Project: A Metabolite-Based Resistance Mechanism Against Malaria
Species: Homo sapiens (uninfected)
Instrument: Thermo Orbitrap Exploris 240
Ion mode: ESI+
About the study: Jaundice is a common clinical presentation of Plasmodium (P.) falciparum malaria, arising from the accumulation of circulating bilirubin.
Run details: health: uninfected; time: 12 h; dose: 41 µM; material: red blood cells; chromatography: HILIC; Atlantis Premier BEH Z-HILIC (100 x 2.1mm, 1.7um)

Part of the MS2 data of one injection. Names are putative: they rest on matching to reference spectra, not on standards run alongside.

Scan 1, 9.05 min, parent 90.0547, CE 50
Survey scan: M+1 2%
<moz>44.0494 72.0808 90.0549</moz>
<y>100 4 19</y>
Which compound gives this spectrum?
The ion is C3H8NO2+. Likely class: Carboxylic acids and derivatives. May be an in-source fragment.
Fragment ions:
  90.0549: C3H8NO2+ (precursor)
  44.0494: C2H6N+ loss of CH2O2

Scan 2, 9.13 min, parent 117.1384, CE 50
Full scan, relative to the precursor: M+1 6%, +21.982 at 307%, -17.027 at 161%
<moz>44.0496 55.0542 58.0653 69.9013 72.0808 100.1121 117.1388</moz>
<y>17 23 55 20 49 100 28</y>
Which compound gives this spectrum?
Ion C6H17N2+, likely [M+H]+ of C6H16N2; structure open.
Fragment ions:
  117.1388: C6H17N2+ (precursor)
  100.1121: C6H14N+ loss of NH3
  72.0808: C4H10N+ loss of C2H7N
  58.0653: C3H8N+ loss of C3H9N
  55.0542: C4H7+ loss of C2H10N2
  44.0496: C2H6N+ loss of C4H11N

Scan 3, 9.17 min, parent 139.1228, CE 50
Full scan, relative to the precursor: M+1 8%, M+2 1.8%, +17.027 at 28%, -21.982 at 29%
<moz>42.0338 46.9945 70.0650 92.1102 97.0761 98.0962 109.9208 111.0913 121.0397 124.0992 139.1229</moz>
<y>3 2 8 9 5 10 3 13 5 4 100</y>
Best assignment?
The ion is C8H15N2+.
Fragment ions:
  139.1229: C8H15N2+ (precursor)
  111.0913: C6H11N2+ loss of C2H4
  98.0962: C6H12N+ loss of C2H3N
  97.0761: C5H9N2+ loss of C3H6
  70.0650: C4H8N+ loss of C4H7N
  42.0338: C2H4N+ loss of C6H11N

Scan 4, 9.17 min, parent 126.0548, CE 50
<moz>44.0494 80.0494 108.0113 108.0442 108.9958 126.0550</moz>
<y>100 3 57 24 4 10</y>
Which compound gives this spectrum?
The ion is C6H8NO2+.
Fragment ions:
  126.0550: C6H8NO2+ (precursor)
  108.0442: C6H6NO+ loss of H2O
  44.0494: C2H6N+ loss of C4H2O2
Chance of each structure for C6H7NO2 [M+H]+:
  4-Aminocatechol, Nc1ccc(O)c(O)c1 (0.08)
  3-Hydroxypyridine-2-methanol, OCc1ncccc1O (0.04)
  none of these (0.88)

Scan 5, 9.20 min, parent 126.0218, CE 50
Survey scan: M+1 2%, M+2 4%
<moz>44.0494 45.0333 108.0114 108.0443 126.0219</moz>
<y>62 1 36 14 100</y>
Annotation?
[M+H]+ of C2H7NO3S: Taurine, NCCS(=O)(=O)O.
Fragment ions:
  126.0219: C2H8NO3S+ (precursor)
  108.0114: C2H6NO2S+ loss of H2O
  44.0494: C2H6N+ loss of H2O3S
Chance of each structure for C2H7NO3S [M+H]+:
  Taurine, NCCS(=O)(=O)O (0.96)
  none of these (0.04)

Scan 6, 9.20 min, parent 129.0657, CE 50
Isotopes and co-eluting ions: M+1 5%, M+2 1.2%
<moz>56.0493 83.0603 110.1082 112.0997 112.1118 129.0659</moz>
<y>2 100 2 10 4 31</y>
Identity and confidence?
Ion C5H9N2O2+, likely [M+H]+ of C5H8N2O2; structure open.
Fragment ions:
  129.0659: C5H9N2O2+ (precursor)
  83.0603: C4H7N2+ loss of CH2O2
Chance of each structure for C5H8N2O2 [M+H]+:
  3-methyl-4,5-dihydro-1H-pyrazole-5-carboxylic acid, CC1=NNC(C(=O)O)C1 (0.10)
  2-Amino-4-cyanobutanoic acid, N#CCCC(N)C(=O)O (0.06)
  2-methyl-4,5-dihydro-1H-imidazole-5-carboxylic acid, CC1=NCC(C(=O)O)N1 (0.05)
  1,4,5,6-tetrahydropyridazine-6-carboxylic acid, O=C(O)C1CCC=NN1 (0.04)
  none of these (0.75)

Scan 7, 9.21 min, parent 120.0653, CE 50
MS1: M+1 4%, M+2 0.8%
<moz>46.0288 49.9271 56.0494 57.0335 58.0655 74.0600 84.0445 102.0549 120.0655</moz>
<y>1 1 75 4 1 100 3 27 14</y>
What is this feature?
Ion C4H10NO3+, likely [M+H]+ of C4H9NO3; structure open.
Fragment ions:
  120.0655: C4H10NO3+ (precursor)
  102.0549: C4H8NO2+ loss of H2O
  74.0600: C3H8NO+ loss of CH2O2
  56.0494: C3H6N+ loss of CH2O2 + H2O
Chance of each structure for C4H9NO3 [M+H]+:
  threonine, CC(O)C(N)C(=O)O (0.16)
  none of these (0.84)

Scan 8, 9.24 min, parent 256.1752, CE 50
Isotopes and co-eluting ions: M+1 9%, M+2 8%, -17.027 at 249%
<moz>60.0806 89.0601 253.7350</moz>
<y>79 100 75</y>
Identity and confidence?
The ion is C10H26NO6+. Another ion of the same compound would help confirm this.
Fragment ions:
  89.0601: C4H9O2+ loss of C6H17NO4

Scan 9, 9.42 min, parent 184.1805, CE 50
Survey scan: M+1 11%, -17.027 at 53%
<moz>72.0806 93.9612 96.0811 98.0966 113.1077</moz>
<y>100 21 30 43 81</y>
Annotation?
Ion C10H22N3+, likely [M+H]+ of C10H21N3; structure open.
Fragment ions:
  113.1077: C6H13N2+ loss of C4H9N
  98.0966: C6H12N+ loss of C4H10N2
  96.0811: C6H10N+ loss of C4H12N2
  72.0806: C4H10N+ loss of C6H12N2
Chance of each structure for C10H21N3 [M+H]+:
  N'-(3,4,5,6-tetrahydro-2H-azepin-7-yl)butane-1,4-diamine, NCCCCNC1=NCCCCC1 (0.18)
  none of these (0.82)

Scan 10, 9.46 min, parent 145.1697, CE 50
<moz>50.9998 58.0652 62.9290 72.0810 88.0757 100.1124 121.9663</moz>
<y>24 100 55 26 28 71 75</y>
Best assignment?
Ion C8H21N2+, likely [M+H]+ of C8H20N2; structure open.
Fragment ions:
  100.1124: C6H14N+ loss of C2H7N
  72.0810: C4H10N+ loss of C4H11N
  58.0652: C3H8N+ loss of C5H13N
Chance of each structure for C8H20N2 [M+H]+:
  1-N,1-N,3-N,3-N-tetramethylbutane-1,3-diamine, CC(CCN(C)C)N(C)C (0.12)
  1-N,3-N-diethylbutane-1,3-diamine, CCNCCC(C)NCC (0.03)
  none of these (0.85)

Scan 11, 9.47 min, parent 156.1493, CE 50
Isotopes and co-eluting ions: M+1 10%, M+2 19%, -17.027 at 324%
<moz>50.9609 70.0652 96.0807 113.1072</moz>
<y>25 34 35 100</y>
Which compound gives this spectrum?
Ion C8H18N3+, likely [M+H]+ of C8H17N3; structure open.
Fragment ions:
  113.1072: C6H13N2+ loss of C2H5N
  96.0807: C6H10N+ loss of C2H8N2
  70.0652: C4H8N+ loss of C4H10N2
Chance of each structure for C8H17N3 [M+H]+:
  1-[2-(aziridin-1-yl)ethyl]piperazine, C1CN(CCN2CC2)CCN1 (0.15)
  1,5-diazabicyclo[3.2.2]nonan-6-ylmethanamine, NCC1CN2CCCN1CC2 (0.04)
  none of these (0.81)

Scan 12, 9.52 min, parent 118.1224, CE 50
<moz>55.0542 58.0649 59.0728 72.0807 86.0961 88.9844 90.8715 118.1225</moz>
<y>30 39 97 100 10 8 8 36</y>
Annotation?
The ion is C6H16NO+. Likely class: Organonitrogen compounds.
Fragment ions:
  118.1225: C6H16NO+ (precursor)
  86.0961: C5H12N+ loss of CH4O
  72.0807: C4H10N+ loss of C2H6O
  58.0649: C3H8N+ loss of C3H8O
  55.0542: C4H7+ loss of C2H9NO
Chance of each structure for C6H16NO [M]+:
  2-methylcholine, CC(O)C[N+](C)(C)C (0.10)
  none of these (0.90)

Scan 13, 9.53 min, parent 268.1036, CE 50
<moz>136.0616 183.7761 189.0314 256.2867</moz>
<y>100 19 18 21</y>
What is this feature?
The ion is C10H14N5O4+.
Fragment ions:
  136.0616: C5H6N5+ loss of C5H8O4
Chance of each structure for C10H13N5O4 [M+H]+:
  2-(hydroxymethyl)-5-(2-imino-1H-purin-9-yl)oxolane-3,4-diol, N=c1nc2c(c[nH]1)ncn2C1OC(CO)C(O)C1O (0.15)
  Adenosine, Nc1ncnc2c1ncn2C1OC(CO)C(O)C1O (0.06)
  2-(6-aminopurin-9-yl)oxane-3,4,5-triol, Nc1ncnc2c1ncn2C1OCC(O)C(O)C1O (0.04)
  none of these (0.75)

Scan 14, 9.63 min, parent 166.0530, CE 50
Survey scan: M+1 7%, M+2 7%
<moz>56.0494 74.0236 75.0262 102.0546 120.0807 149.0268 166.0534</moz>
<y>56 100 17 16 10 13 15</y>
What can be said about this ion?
[M+H]+ of Methionine sulfoxide (C5H11NO3S); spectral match. CS(=O)CCC(N)C(=O)O.
Fragment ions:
  166.0534: C5H12NO3S+ (precursor)
  149.0268: C5H9O3S+ loss of NH3
  102.0546: C4H8NO2+ (*CCC(N)C(=O)O)
  74.0236: C2H4NO2+ loss of C3H8OS
  56.0494: C3H6N+ loss of C2H6O3S

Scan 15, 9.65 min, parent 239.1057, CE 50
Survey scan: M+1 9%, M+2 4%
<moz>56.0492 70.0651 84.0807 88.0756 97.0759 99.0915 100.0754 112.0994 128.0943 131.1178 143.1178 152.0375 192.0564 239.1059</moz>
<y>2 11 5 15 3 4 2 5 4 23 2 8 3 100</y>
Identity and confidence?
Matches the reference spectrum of 4-(2-Hydroxyethyl)-1-piperazineethanesulfonic acid. Formula C8H18N2O4S, ion [M+H]+, structure O=S(=O)([O-])CCN1CC[NH+](CCO)CC1.
Fragment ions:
  239.1059: C8H19N2O4S+ (precursor)
  152.0375: C4H10NO3S+ loss of C4H9NO
  143.1178: C7H15N2O+ loss of CH4O3S
  131.1178: C6H15N2O+ loss of C2H4O3S
  100.0754: C5H10NO+ loss of C3H9NO3S
  99.0915: C5H11N2+ loss of C3H8O4S
  97.0759: C5H9N2+ loss of C3H10O4S
  88.0756: C4H10NO+ loss of C4H9NO3S
  84.0807: C5H10N+ loss of C3H9NO4S
  70.0651: C4H8N+ loss of C4H11NO4S

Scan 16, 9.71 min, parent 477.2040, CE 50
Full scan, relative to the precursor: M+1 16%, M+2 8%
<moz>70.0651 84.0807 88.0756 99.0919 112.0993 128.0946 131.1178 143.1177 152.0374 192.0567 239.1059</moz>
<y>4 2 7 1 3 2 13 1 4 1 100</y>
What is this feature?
The ion is C16H37N4O8S2+. Likely class: Diazinanes.
Fragment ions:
  152.0374: C4H10NO3S+
  131.1178: C6H15N2O+
  88.0756: C4H10NO+

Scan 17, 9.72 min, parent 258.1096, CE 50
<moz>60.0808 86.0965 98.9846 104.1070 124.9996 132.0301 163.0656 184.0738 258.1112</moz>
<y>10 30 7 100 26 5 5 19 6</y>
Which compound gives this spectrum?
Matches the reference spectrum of Glycero-3-phosphocholine. Formula C8H20NO6P, ion [M+H]+, structure C[N+](C)(C)CCOP(=O)([O-])OCC(O)CO.
Fragment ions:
  258.1112: C8H21NO6P+ (precursor)
  184.0738: C5H15NO4P+ loss of C3H6O2
  124.9996: C2H6O4P+ loss of C6H15NO2
  104.1070: C5H14NO+ loss of C3H7O5P
  98.9846: H4O4P+ loss of C8H17NO2
  86.0965: C5H12N+ loss of C3H9O6P
  60.0808: C3H10N+ loss of C5H11O6P

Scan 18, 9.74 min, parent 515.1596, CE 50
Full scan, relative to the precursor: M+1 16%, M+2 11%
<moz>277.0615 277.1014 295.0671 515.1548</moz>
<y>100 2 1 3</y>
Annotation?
The ion is C16H36KN4O8S2+. Another ion of the same compound would help confirm this.

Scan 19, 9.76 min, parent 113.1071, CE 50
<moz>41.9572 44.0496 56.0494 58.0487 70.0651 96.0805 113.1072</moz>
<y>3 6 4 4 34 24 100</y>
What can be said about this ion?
The ion is C6H13N2+.
Fragment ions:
  113.1072: C6H13N2+ (precursor)
  96.0805: C6H10N+ loss of NH3
  70.0651: C4H8N+ loss of C2H5N
  56.0494: C3H6N+ loss of C3H7N
  44.0496: C2H6N+ loss of C4H7N

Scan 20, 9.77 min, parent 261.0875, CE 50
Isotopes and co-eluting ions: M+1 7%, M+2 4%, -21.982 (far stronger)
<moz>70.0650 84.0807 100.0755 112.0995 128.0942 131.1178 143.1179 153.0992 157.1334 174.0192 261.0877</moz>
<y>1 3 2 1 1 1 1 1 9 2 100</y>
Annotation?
[M+Na]+ of C8H18N2O4S: 4-(2-Hydroxyethyl)-1-piperazineethanesulfonic acid, O=S(=O)(O)CCN1CCN(CCO)CC1.
Fragment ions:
  261.0877: C8H18N2NaO4S+ (precursor)
  174.0192: C4H9NNaO3S+ loss of C4H9NO
  157.1334: C8H17N2O+ (*CCN1CCN(CCO)CC1)
  153.0992: C6H14N2NaO+ loss of C2H4O3S
  143.1179: C7H15N2O+ (*CN1CCN(CCO)CC1)
  131.1178: C6H15N2O+ (*N1CCN(CCO)CC1)
  100.0755: C5H10NO+ loss of C3H8NNaO3S
  84.0807: C5H10N+ loss of C3H8NNaO4S
  70.0650: C4H8N+ loss of C4H10NNaO4S
Chance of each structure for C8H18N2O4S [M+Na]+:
  4-(2-Hydroxyethyl)-1-piperazineethanesulfonic acid, O=S(=O)(O)CCN1CCN(CCO)CC1 (0.98)
  none of these (0.02)

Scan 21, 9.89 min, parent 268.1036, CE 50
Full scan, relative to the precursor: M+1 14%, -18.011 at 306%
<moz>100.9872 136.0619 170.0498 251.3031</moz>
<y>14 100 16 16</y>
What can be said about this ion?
The ion is C10H14N5O4+.
Fragment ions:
  136.0619: C5H6N5+ loss of C5H8O4
  100.9872: C3HO4+ loss of C7H13N5
Chance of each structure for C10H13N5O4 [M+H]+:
  2-(hydroxymethyl)-5-(2-imino-1H-purin-9-yl)oxolane-3,4-diol, N=c1nc2c(c[nH]1)ncn2C1OC(CO)C(O)C1O (0.15)
  Adenosine, Nc1ncnc2c1ncn2C1OC(CO)C(O)C1O (0.05)
  2-(6-aminopurin-9-yl)oxane-3,4,5-triol, Nc1ncnc2c1ncn2C1OCC(O)C(O)C1O (0.04)
  Nc1nncc2c1ncn2C1OC(CO)C(O)C1O (0.04)
  none of these (0.72)

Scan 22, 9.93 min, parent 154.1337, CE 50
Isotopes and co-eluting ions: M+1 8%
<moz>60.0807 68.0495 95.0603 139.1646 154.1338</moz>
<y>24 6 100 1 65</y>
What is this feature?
The ion is C8H16N3+. May be an in-source fragment.
Fragment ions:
  154.1338: C8H16N3+ (precursor)
  95.0603: C5H7N2+ loss of C3H9N
  68.0495: C4H6N+ loss of C4H10N2
  60.0807: C3H10N+ loss of C5H6N2

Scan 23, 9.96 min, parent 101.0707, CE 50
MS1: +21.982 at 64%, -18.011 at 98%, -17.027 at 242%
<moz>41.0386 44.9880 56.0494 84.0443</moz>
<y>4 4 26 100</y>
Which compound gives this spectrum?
The ion is C4H9N2O+.
Fragment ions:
  84.0443: C4H6NO+ loss of NH3
  56.0494: C3H6N+ loss of CH3NO
  41.0386: C3H5+ loss of CH4N2O

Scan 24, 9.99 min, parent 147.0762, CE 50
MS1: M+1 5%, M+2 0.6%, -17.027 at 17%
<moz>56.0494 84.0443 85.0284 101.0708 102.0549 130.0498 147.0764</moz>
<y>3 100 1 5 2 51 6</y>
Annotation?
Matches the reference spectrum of Glutamine. Formula C5H10N2O3, ion [M+H]+, structure N=C(O)CCC(N)C(=O)O.
Fragment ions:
  147.0764: C5H11N2O3+ (precursor)
  130.0498: C5H8NO3+ loss of NH3
  102.0549: C4H8NO2+ loss of CH3NO
  101.0708: C4H9N2O+ loss of CH2O2
  85.0284: C4H5O2+ loss of CH6N2O
  84.0443: C4H6NO+ loss of CH5NO2
  56.0494: C3H6N+ loss of C2H5NO3

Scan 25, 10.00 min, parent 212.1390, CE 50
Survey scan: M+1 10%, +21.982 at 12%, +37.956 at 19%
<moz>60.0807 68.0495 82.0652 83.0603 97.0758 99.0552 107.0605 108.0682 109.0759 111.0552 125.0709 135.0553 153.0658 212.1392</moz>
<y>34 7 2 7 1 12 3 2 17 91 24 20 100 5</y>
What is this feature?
The ion is C10H18N3O2+.
Fragment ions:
  212.1392: C10H18N3O2+ (precursor)
  153.0658: C7H9N2O2+ loss of C3H9N
  135.0553: C7H7N2O+ loss of C3H11NO
  125.0709: C6H9N2O+ loss of C4H9NO
  111.0552: C5H7N2O+ loss of C5H11NO
  109.0759: C6H9N2+ loss of C4H9NO2
  99.0552: C4H7N2O+ loss of C6H11NO
  83.0603: C4H7N2+ loss of C6H11NO2
  68.0495: C4H6N+ loss of C6H12N2O2
  60.0807: C3H10N+ loss of C7H8N2O2

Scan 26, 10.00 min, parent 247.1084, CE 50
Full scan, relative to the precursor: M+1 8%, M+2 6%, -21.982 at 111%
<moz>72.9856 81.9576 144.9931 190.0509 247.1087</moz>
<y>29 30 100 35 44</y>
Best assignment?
The ion is C8H20N2NaO3S+. Another ion of the same compound would help confirm this.
Fragment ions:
  247.1087: C8H20N2NaO3S+ (precursor)
  190.0509: C5H13NNaO3S+ loss of C3H7N
  144.9931: C3H6NaO3S+ loss of C5H14N2

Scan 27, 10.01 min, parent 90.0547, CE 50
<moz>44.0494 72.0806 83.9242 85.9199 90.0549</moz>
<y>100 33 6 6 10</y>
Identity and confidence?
The ion is C3H8NO2+. May be an in-source fragment.
Fragment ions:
  90.0549: C3H8NO2+ (precursor)
  44.0494: C2H6N+ loss of CH2O2

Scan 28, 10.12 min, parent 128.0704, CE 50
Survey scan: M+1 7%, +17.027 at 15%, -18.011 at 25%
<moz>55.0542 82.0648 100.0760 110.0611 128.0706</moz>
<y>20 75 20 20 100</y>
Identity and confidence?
The ion is C6H10NO2+.
Fragment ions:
  128.0706: C6H10NO2+ (precursor)
  100.0760: C5H10NO+ loss of CO
  82.0648: C5H8N+ loss of CH2O2
  55.0542: C4H7+ loss of C2H3NO2
Chance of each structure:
  O=C(O)C1=NCCCC1 as [M+H]+ (0.31)
  Isoguvacine, O=C(O)C1=CCNCC1 as [M+H]+ (0.07)
  O=C(O)C1CCC(O)CN1 as [M+H-H2O]+ (0.04)
  4-Methylene-proline, C=C1CNC(C(=O)O)C1 as [M+H]+ (0.04)
  none of these (0.54)

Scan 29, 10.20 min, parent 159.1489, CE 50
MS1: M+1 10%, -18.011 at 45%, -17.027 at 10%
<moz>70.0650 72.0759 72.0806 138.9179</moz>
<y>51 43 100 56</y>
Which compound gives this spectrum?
The ion is C8H19N2O+.
Fragment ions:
  72.0806: C4H10N+ loss of C4H9NO
  70.0650: C4H8N+ loss of C4H11NO

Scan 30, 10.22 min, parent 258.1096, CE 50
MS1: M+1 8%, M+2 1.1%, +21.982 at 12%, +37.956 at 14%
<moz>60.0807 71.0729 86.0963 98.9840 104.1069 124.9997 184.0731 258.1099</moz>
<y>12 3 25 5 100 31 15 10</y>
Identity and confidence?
[M+H]+, C8H20NO6P, C[N+](C)(C)CCOP(=O)([O-])OCC(O)CO, Glycero-3-phosphocholine [level 2].
Fragment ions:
  258.1099: C8H21NO6P+ (precursor)
  184.0731: C5H15NO4P+ loss of C3H6O2
  124.9997: C2H6O4P+ loss of C6H15NO2
  104.1069: C5H14NO+ loss of C3H7O5P
  98.9840: H4O4P+ loss of C8H17NO2
  86.0963: C5H12N+ loss of C3H9O6P
  60.0807: C3H10N+ loss of C5H11O6P

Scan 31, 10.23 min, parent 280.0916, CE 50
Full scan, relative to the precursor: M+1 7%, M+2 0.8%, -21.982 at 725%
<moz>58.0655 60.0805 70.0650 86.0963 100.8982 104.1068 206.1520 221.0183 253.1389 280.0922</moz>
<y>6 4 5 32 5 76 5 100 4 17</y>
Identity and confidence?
[M+Na]+ of C8H20NO6P: Glycero-3-phosphocholine, C[N+](C)(C)CCOP(=O)([O-])OCC(O)CO.
Fragment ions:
  280.0922: C8H20NNaO6P+ (precursor)
  221.0183: C5H11NaO6P+ (*CCOP(=O)([O-])OCC(O)CO)
  104.1068: C5H14NO+ choline
  86.0963: C5H12N+ loss of C3H8NaO6P
  70.0650: C4H8N+
  58.0655: C3H8N+ dimethyliminium
Chance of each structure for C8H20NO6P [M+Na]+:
  Glycero-3-phosphocholine, C[N+](C)(C)CCOP(=O)([O-])OCC(O)CO (0.98)
  none of these (0.02)

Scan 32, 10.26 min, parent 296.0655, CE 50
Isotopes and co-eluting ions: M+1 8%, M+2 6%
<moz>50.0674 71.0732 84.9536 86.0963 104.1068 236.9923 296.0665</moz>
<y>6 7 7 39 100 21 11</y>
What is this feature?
[M+K]+ of C8H20NO6P: Glycero-3-phosphocholine, C[N+](C)(C)CCOP(=O)([O-])OCC(O)CO.
Fragment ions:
  296.0665: C8H20KNO6P+ (precursor)
  236.9923: C5H11KO6P+ (*CCOP(=O)([O-])OCC(O)CO)
  104.1068: C5H14NO+ choline
  86.0963: C5H12N+
Chance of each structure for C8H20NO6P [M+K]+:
  Glycero-3-phosphocholine, C[N+](C)(C)CCOP(=O)([O-])OCC(O)CO (0.94)
  none of these (0.06)

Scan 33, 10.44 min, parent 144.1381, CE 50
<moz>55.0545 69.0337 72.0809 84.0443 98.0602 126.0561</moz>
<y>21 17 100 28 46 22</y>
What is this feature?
The ion is C8H18NO+.
Fragment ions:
  72.0809: C4H10N+ loss of C4H8O
  69.0337: C4H5O+ loss of C4H13N
  55.0545: C4H7+ loss of C4H11NO
